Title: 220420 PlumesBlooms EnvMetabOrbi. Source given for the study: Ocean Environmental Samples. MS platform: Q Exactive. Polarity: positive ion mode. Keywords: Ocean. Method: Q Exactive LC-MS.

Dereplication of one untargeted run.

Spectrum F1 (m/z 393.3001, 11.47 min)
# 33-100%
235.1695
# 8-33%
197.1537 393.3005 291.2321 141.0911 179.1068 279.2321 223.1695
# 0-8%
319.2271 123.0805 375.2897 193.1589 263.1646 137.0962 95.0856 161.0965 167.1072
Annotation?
Composition C24H41O4+; not identified further.
Annotated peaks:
- 123.0805 C8H11O+
- 141.0911 C8H13O2+
- 179.1068 C11H15O2+
- 193.1589 C13H21O+
- 197.1537 C12H21O2+
- 223.1695 C14H23O2+
- 235.1695 C15H23O2+
- 263.1646 C16H23O3+
- 279.2321 C18H31O2+
- 291.2321 C19H31O2+
- 319.2271 C20H31O3+ loss of C4H10O
- 375.2897 C24H39O3+ loss of H2O
- 393.3005 C24H41O4+ precursor

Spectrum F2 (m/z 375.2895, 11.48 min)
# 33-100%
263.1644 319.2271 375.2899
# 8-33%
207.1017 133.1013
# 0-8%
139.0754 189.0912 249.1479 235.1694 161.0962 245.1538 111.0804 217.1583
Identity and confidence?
Composition C24H39O3+; not identified further.
Annotated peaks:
- 133.1013 C10H13+
- 139.0754 C8H11O2+
- 161.0962 C11H13O+
- 189.0912 C12H13O2+
- 207.1017 C12H15O3+
- 235.1694 C15H23O2+
- 245.1538 C16H21O2+
- 249.1479 C15H21O3+
- 263.1644 C16H23O3+
- 319.2271 C20H31O3+ loss of C4H8
- 375.2899 C24H39O3+ precursor

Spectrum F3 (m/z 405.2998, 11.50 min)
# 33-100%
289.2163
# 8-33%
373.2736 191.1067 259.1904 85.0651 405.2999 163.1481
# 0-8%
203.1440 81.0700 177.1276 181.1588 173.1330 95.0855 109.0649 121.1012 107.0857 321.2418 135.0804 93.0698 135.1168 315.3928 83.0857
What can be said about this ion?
Ion C25H41O4+, likely [M+H]+ of C25H40O4; structure open.
Annotated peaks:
- 81.0700 C6H9+
- 85.0651 C5H9O+
- 95.0855 C7H11+
- 163.1481 C12H19+
- 173.1330 C13H17+
- 177.1276 C12H17O+
- 181.1588 C12H21O+
- 191.1067 C12H15O2+
- 203.1440 C14H19O+
- 259.1904 C14H27O4+
- 289.2163 C19H29O2+
- 373.2736 C24H37O3+ loss of CH4O
- 405.2999 C25H41O4+ precursor

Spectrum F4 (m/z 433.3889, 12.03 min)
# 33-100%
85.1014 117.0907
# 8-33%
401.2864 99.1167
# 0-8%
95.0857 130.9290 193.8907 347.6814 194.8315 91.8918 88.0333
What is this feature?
Composition C25H53O5+; not identified further. This ion alone may not settle the call.
Annotated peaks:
- 85.1014 C6H13+
- 95.0857 C7H11+
- 99.1167 C7H15+
- 117.0907 C6H13O2+
